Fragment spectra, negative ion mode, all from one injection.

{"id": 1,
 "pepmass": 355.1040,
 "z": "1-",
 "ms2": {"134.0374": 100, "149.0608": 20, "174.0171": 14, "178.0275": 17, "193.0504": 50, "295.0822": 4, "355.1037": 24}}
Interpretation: Feruloyl Hexoside, COc1cc(C=CC(=O)OC2OC(CO)C(O)C(O)C2O)ccc1O or a close isomer (C16H20O9, [M-H]-). Class: Cinnamic acids and derivatives. Estimated probability 0.92. Energy setting: 27.5.
Peak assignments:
355.1037 = C16H19O9- precursor
295.0822 = C14H15O7- loss of C2H4O2
193.0504 = C10H9O4-
178.0275 = C9H6O4-•
174.0171 = C6H6O6-•
149.0608 = C9H9O2-
134.0374 = C8H6O2-•
Candidates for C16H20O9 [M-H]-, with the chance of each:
Feruloyl Hexoside, COc1cc(C=CC(=O)OC2OC(CO)C(O)C(O)C2O)ccc1O (0.40)
something else (0.60)

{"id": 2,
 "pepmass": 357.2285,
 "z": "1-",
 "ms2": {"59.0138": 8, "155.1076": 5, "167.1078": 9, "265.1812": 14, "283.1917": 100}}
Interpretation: Composition C19H33O6-; not identified further. Class: Fatty Acyls. Estimated probability 0.99. Energy setting: 27.5.
Peak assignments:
283.1917 = C16H27O4- loss of C3H6O2
265.1812 = C16H25O3- loss of C3H8O3
167.1078 = C10H15O2-
155.1076 = C9H15O2-
59.0138 = C2H3O2-

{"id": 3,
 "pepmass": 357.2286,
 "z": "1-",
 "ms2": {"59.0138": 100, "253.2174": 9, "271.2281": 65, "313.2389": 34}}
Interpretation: Ion C19H33O6-, likely [M-H]- of C19H34O6; structure open. Estimated probability 0.97. Energy setting: 27.5.
Peak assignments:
313.2389 = C18H33O4- loss of CO2
271.2281 = C16H31O3- loss of C3H2O3
253.2174 = C16H29O2-
59.0138 = C2H3O2-

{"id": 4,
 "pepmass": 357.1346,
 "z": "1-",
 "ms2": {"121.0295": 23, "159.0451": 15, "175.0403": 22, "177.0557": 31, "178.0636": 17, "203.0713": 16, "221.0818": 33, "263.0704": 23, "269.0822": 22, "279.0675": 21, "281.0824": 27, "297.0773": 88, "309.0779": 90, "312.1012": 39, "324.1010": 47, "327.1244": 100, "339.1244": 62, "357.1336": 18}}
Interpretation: Composition C20H21O6-; not identified further. Estimated probability 1.00. Energy setting: 27.5.
Peak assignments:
357.1336 = C20H21O6- precursor
339.1244 = C20H19O5- loss of H2O
327.1244 = C19H19O5- loss of CH2O
324.1010 = C19H16O5-•
312.1012 = C18H16O5-•
309.0779 = C18H13O5- loss of C2H8O
297.0773 = C17H13O5- loss of C3H8O
281.0824 = C17H13O4- loss of C3H8O2
279.0675 = C17H11O4- loss of C3H10O2
269.0822 = C16H13O4- loss of C4H8O2
221.0818 = C12H13O4-
203.0713 = C12H11O3-
178.0636 = C10H10O3-•
177.0557 = C10H9O3-
175.0403 = C10H7O3-
159.0451 = C10H7O2-
121.0295 = C7H5O2-

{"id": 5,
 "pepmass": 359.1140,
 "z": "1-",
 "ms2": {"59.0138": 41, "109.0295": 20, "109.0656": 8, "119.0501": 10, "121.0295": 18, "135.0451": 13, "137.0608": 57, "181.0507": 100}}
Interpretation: Ion C19H19O7-, likely [M-H]- of C19H20O7; structure open. Estimated probability 0.80. Energy setting: 27.5.
Peak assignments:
181.0507 = C9H9O4-
137.0608 = C8H9O2-
135.0451 = C8H7O2-
121.0295 = C7H5O2-
119.0501 = C8H7O-
109.0656 = C7H9O-
109.0295 = C6H5O2-
59.0138 = C2H3O2-

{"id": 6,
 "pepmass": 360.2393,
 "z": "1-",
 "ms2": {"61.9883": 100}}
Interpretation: Composition C18H34NO6-; not identified further. Estimated probability 0.95. Energy setting: 27.5.

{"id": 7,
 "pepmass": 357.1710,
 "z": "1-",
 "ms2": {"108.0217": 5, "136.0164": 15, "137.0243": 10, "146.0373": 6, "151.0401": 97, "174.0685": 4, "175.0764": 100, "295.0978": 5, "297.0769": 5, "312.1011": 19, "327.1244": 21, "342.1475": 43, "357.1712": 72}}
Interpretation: Ion C21H25O5-, likely [M-H]- of C21H26O5; structure open. Estimated probability 0.99. Energy setting: 27.5.
Peak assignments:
357.1712 = C21H25O5- precursor
342.1475 = C20H22O5-•
327.1244 = C19H19O5- loss of C2H6
295.0978 = C18H15O4- loss of C3H10O
175.0764 = C11H11O2-
151.0401 = C8H7O3-
137.0243 = C7H5O3-
136.0164 = C7H4O3-•

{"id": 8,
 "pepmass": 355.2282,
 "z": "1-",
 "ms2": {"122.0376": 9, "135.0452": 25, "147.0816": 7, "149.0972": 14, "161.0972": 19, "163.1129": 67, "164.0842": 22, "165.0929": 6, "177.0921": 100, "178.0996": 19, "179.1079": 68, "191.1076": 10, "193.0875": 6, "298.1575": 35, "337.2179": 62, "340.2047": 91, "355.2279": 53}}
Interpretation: Ion C23H31O3-, likely [M-H]- of C23H32O3; structure open. Estimated probability 0.99. Energy setting: 27.5.
Peak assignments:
355.2279 = C23H31O3- precursor
340.2047 = C22H28O3-•
337.2179 = C23H29O2- loss of H2O
298.1575 = C19H22O3-•
193.0875 = C11H13O3-
191.1076 = C12H15O2-
179.1079 = C11H15O2-
178.0996 = C11H14O2-•
177.0921 = C11H13O2-
165.0929 = C10H13O2-
164.0842 = C10H12O2-•
163.1129 = C11H15O-
161.0972 = C11H13O-
149.0972 = C10H13O-
147.0816 = C10H11O-
135.0452 = C8H7O2-

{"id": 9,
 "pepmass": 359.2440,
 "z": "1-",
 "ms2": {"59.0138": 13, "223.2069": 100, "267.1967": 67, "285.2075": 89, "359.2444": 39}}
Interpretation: Composition C19H35O6-; not identified further. Estimated probability 1.00. Energy setting: 27.5.
Peak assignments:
359.2444 = C19H35O6- precursor
285.2075 = C16H29O4- loss of C3H6O2
267.1967 = C16H27O3- loss of C3H8O3
223.2069 = C15H27O-
59.0138 = C2H3O2-

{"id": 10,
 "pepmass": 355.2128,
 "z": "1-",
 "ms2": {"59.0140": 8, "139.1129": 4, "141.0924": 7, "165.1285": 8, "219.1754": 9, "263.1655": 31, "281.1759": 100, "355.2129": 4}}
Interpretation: Composition C19H31O6-; not identified further. Class: Fatty Acyls. Estimated probability 1.00. Energy setting: 27.5.
Peak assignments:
355.2129 = C19H31O6- precursor
281.1759 = C16H25O4- loss of C3H6O2
263.1655 = C16H23O3- loss of C3H8O3
219.1754 = C15H23O-
165.1285 = C11H17O-
141.0924 = C8H13O2-
139.1129 = C9H15O-
59.0140 = C2H3O2-

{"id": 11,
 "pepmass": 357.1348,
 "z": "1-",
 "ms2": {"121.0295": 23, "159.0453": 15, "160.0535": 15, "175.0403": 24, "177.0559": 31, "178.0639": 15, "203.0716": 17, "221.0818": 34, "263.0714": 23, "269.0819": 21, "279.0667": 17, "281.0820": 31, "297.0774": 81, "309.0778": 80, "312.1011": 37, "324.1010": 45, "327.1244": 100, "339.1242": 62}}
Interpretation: Composition C20H21O6-; not identified further. Estimated probability 1.00. Energy setting: 27.5.
Peak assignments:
339.1242 = C20H19O5- loss of H2O
327.1244 = C19H19O5- loss of CH2O
324.1010 = C19H16O5-•
312.1011 = C18H16O5-•
309.0778 = C18H13O5- loss of C2H8O
297.0774 = C17H13O5- loss of C3H8O
281.0820 = C17H13O4- loss of C3H8O2
279.0667 = C17H11O4- loss of C3H10O2
269.0819 = C16H13O4- loss of C4H8O2
263.0714 = C17H11O3- loss of C3H10O3
221.0818 = C12H13O4-
203.0716 = C12H11O3-
178.0639 = C10H10O3-•
177.0559 = C10H9O3-
175.0403 = C10H7O3-
160.0535 = C10H8O2-•
159.0453 = C10H7O2-
121.0295 = C7H5O2-

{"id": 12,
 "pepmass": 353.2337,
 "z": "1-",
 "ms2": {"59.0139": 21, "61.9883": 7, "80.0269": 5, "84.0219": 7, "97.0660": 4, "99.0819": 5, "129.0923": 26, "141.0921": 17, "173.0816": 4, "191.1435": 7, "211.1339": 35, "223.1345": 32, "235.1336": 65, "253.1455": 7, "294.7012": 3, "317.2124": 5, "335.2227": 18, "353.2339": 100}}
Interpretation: Composition C20H33O5-; not identified further. Class: Fatty Acyls. Estimated probability 1.00. Energy setting: 27.5.
Peak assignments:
353.2339 = C20H33O5- precursor
335.2227 = C20H31O4- loss of H2O
317.2124 = C20H29O3- loss of 2 H2O
253.1455 = C14H21O4-
235.1336 = C14H19O3-
223.1345 = C13H19O3-
211.1339 = C12H19O3-
191.1435 = C13H19O-
173.0816 = C8H13O4-
141.0921 = C8H13O2-
129.0923 = C7H13O2-
99.0819 = C6H11O-
97.0660 = C6H9O-
59.0139 = C2H3O2-

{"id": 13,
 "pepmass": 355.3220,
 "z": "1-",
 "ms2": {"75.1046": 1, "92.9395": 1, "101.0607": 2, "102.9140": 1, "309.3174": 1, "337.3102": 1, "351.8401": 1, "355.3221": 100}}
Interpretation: Composition C22H43O3-; not identified further. Class: Fatty Acyls. Estimated probability 0.98. Energy setting: 27.5.
Peak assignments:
355.3221 = C22H43O3- precursor
337.3102 = C22H41O2- loss of H2O
309.3174 = C21H41O- loss of CH2O2
101.0607 = C5H9O2-

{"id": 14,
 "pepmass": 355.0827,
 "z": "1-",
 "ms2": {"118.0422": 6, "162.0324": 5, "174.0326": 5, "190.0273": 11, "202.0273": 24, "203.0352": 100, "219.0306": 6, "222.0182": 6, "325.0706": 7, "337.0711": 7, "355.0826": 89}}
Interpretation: Ion C19H15O7-, likely [M-H]- of C19H16O7; structure open. Estimated probability 0.99. Energy setting: 27.5.
Peak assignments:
355.0826 = C19H15O7- precursor
337.0711 = C19H13O6- loss of H2O
219.0306 = C11H7O5-
203.0352 = C11H7O4-
202.0273 = C11H6O4-•
190.0273 = C10H6O4-•

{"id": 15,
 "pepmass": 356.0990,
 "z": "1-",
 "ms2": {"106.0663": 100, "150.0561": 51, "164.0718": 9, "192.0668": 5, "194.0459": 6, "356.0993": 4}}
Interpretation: Ion C15H18NO9-, likely [M-H]- of C15H19NO9; structure open. Class: Pyridines and derivatives. Estimated probability 0.98. Energy setting: 27.5.
Peak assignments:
356.0993 = C15H18NO9- precursor
194.0459 = C9H8NO4-
192.0668 = C10H10NO3-
164.0718 = C9H10NO2-
150.0561 = C8H8NO2-
106.0663 = C7H8N-

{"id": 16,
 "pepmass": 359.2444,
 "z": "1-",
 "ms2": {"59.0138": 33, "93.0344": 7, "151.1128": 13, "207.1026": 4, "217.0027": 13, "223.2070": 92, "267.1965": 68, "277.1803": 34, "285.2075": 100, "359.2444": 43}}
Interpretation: Composition C19H35O6-; not identified further. Estimated probability 1.00. Energy setting: 27.5.
Peak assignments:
359.2444 = C19H35O6- precursor
285.2075 = C16H29O4- loss of C3H6O2
277.1803 = C17H25O3- loss of C2H10O3
267.1965 = C16H27O3- loss of C3H8O3
223.2070 = C15H27O-
151.1128 = C10H15O-
93.0344 = C6H5O-
59.0138 = C2H3O2-

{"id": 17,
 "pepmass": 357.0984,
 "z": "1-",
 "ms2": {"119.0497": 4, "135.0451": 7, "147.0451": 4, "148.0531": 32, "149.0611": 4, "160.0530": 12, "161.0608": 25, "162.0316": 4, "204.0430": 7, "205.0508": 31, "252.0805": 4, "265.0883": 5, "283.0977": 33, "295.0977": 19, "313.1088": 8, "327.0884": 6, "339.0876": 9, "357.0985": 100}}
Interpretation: Ion C19H17O7-, likely [M-H]- of C19H18O7; structure open. Estimated probability 0.99. Energy setting: 27.5.
Peak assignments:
357.0985 = C19H17O7- precursor
339.0876 = C19H15O6- loss of H2O
327.0884 = C18H15O6- loss of CH2O
313.1088 = C18H17O5- loss of CO2
295.0977 = C18H15O4- loss of CH2O3
283.0977 = C17H15O4- loss of C2H2O3
265.0883 = C17H13O3- loss of C2H4O4
205.0508 = C11H9O4-
204.0430 = C11H8O4-•
162.0316 = C9H6O3-•
161.0608 = C10H9O2-
160.0530 = C10H8O2-•
149.0611 = C9H9O2-
148.0531 = C9H8O2-•
147.0451 = C9H7O2-
135.0451 = C8H7O2-
119.0497 = C8H7O-

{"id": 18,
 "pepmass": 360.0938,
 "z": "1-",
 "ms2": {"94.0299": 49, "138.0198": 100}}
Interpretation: Ion C14H18NO10-, likely [M+CH3COO]- of C12H15NO8; structure open. Estimated probability 0.87. Energy setting: 27.5.
Peak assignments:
138.0198 = C6H4NO3-
94.0299 = C5H4NO-

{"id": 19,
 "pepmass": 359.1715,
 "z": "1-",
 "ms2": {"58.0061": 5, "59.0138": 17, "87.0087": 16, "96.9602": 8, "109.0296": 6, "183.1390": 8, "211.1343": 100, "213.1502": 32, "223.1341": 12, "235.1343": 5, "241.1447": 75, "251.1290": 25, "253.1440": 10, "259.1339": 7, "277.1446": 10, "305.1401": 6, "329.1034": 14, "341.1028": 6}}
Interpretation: Ion C17H27O8-, likely [M-H]- of C17H28O8; structure open. Estimated probability 0.92. Energy setting: 27.5.
Peak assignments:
305.1401 = C17H21O5- loss of 3 H2O
277.1446 = C16H21O4- loss of CH6O4
259.1339 = C16H19O3-
253.1440 = C14H21O4-
251.1290 = C14H19O4-
241.1447 = C13H21O4-
235.1343 = C14H19O3-
223.1341 = C13H19O3-
213.1502 = C12H21O3-
211.1343 = C12H19O3-
183.1390 = C11H19O2-
109.0296 = C6H5O2-
87.0087 = C3H3O3-
59.0138 = C2H3O2-

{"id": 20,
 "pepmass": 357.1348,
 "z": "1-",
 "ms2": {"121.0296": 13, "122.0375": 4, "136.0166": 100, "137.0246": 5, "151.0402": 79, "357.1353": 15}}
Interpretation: [M-H]-, C20H22O6, COc1cc(C2OCC3C(c4ccc(O)c(OC)c4)OCC23)ccc1O, pinoresinol [level 2]. (Lignans, neolignans and related compounds > Furanoid lignans). Energy setting: 27.5.
Peak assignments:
357.1353 = C20H21O6- precursor
151.0402 = C8H7O3-
137.0246 = C7H5O3-
136.0166 = C7H4O3-•
121.0296 = C7H5O2-

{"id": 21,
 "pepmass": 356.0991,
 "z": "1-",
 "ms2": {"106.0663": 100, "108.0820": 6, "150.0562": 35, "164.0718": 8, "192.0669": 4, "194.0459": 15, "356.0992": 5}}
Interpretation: Ion C15H18NO9-, likely [M-H]- of C15H19NO9; structure open. Class: Pyridines and derivatives. Estimated probability 0.98. Energy setting: 27.5.
Peak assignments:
356.0992 = C15H18NO9- precursor
194.0459 = C9H8NO4-
192.0669 = C10H10NO3-
164.0718 = C9H10NO2-
150.0562 = C8H8NO2-
108.0820 = C7H10N-
106.0663 = C7H8N-

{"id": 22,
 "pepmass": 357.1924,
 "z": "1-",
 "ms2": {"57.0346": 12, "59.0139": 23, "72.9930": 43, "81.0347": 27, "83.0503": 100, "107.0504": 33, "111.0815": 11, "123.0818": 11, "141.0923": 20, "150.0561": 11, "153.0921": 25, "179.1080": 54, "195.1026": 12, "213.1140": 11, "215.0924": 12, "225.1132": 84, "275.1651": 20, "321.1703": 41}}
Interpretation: Ion C18H29O7-, likely [M-H]- of C18H30O7; structure open. Estimated probability 0.96. Energy setting: 27.5.
Peak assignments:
321.1703 = C18H25O5- loss of 2 H2O
275.1651 = C17H23O3- loss of CH6O4
225.1132 = C12H17O4-
215.0924 = C10H15O5-
213.1140 = C11H17O4-
195.1026 = C11H15O3-
179.1080 = C11H15O2-
153.0921 = C9H13O2-
141.0923 = C8H13O2-
123.0818 = C8H11O-
111.0815 = C7H11O-
107.0504 = C7H7O-
83.0503 = C5H7O-
81.0347 = C5H5O-
72.9930 = C2HO3-
59.0139 = C2H3O2-
57.0346 = C3H5O-

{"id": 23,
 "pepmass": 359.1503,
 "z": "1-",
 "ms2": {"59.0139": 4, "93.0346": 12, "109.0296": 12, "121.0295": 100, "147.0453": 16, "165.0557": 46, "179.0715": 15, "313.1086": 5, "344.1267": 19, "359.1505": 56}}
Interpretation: Composition C20H23O6-; not identified further. Estimated probability 1.00. Energy setting: 27.5.
Peak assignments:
359.1505 = C20H23O6- precursor
344.1267 = C19H20O6-•
313.1086 = C18H17O5- loss of C2H6O
179.0715 = C10H11O3-
165.0557 = C9H9O3-
147.0453 = C9H7O2-
121.0295 = C7H5O2-
109.0296 = C6H5O2-
93.0346 = C6H5O-
59.0139 = C2H3O2-

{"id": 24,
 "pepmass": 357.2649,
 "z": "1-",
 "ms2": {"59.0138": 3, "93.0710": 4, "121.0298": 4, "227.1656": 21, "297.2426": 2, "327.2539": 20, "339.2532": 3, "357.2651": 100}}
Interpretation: Ion C20H37O5-, likely [M-H]- of C20H38O5; structure open. Estimated probability 0.97. Energy setting: 27.5.
Peak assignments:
357.2651 = C20H37O5- precursor
339.2532 = C20H35O4- loss of H2O
327.2539 = C19H35O4- loss of CH2O
297.2426 = C18H33O3- loss of C2H4O2
227.1656 = C13H23O3-
121.0298 = C7H5O2-
93.0710 = C7H9-
59.0138 = C2H3O2-

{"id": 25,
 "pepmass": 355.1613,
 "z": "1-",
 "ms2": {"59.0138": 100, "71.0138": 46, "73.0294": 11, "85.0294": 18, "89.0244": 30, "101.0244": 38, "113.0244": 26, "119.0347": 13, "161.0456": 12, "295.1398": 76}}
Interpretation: Ion C14H27O10-, likely [M+CH3COO]- of C12H24O8; structure open. Estimated probability 0.92. Energy setting: 27.5.
Peak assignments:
295.1398 = C12H23O8- loss of C2H4O2
161.0456 = C6H9O5-
119.0347 = C4H7O4-
113.0244 = C5H5O3-
101.0244 = C4H5O3-
89.0244 = C3H5O3-
85.0294 = C4H5O2-
73.0294 = C3H5O2-
71.0138 = C3H3O2-
59.0138 = C2H3O2-

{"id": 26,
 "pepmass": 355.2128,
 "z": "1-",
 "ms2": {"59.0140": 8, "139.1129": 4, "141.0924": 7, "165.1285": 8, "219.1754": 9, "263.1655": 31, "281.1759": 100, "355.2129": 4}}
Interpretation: Composition C19H31O6-; not identified further. Class: Fatty Acyls. Estimated probability 1.00. Energy setting: 27.5.
Peak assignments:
355.2129 = C19H31O6- precursor
281.1759 = C16H25O4- loss of C3H6O2
263.1655 = C16H23O3- loss of C3H8O3
219.1754 = C15H23O-
165.1285 = C11H17O-
141.0924 = C8H13O2-
139.1129 = C9H15O-
59.0140 = C2H3O2-

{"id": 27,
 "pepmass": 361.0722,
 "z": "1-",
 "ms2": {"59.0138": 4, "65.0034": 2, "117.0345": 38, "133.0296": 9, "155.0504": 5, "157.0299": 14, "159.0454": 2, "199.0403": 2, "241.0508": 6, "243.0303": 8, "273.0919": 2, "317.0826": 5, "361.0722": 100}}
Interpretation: Composition C21H13O6-; not identified further. Class: Flavonoids. Estimated probability 0.99. Energy setting: 27.5.
Peak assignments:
361.0722 = C21H13O6- precursor
317.0826 = C20H13O4- loss of CO2
273.0919 = C19H13O2- loss of C2O4
243.0303 = C13H7O5-
241.0508 = C14H9O4-
199.0403 = C12H7O3-
159.0454 = C10H7O2-
155.0504 = C11H7O-
133.0296 = C8H5O2-
117.0345 = C8H5O-
65.0034 = C4HO-
59.0138 = C2H3O2-

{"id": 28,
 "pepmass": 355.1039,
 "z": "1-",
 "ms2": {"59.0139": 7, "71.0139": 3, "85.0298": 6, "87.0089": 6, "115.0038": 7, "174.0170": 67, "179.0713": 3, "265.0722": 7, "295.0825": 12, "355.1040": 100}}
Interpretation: Ion formula probably C16H19O9-. Estimated probability 0.78. Energy setting: 27.5.
Peak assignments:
355.1040 = C16H19O9- precursor
295.0825 = C14H15O7- loss of C2H4O2
265.0722 = C13H13O6- loss of C3H6O3
179.0713 = C10H11O3-
174.0170 = C6H6O6-•
115.0038 = C4H3O4-
87.0089 = C3H3O3-
85.0298 = C4H5O2-
71.0139 = C3H3O2-
59.0139 = C2H3O2-

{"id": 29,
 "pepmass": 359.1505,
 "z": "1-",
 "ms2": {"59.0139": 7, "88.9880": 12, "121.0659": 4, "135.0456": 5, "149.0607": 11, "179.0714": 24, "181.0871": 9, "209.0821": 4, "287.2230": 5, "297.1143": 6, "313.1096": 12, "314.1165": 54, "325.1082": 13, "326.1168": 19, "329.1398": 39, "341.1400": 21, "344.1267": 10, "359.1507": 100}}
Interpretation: Composition C20H23O6-; not identified further. Class: 2-arylbenzofuran flavonoids. Estimated probability 1.00. Energy setting: 27.5.
Peak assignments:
359.1507 = C20H23O6- precursor
344.1267 = C19H20O6-•
341.1400 = C20H21O5- loss of H2O
329.1398 = C19H21O5- loss of CH2O
326.1168 = C19H18O5-•
325.1082 = C19H17O5- loss of CH6O
314.1165 = C18H18O5-•
313.1096 = C18H17O5- loss of C2H6O
297.1143 = C18H17O4- loss of C2H6O2
209.0821 = C11H13O4-
181.0871 = C10H13O3-
179.0714 = C10H11O3-
149.0607 = C9H9O2-
135.0456 = C8H7O2-
121.0659 = C8H9O-
88.9880 = C2HO4-
59.0139 = C2H3O2-

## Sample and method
Organism listed for the study: Cycas revoluta
Instrument: Q Exactive
Title: Reference metabolome of Cycas revoluta, several tissues, redundant spectra removed
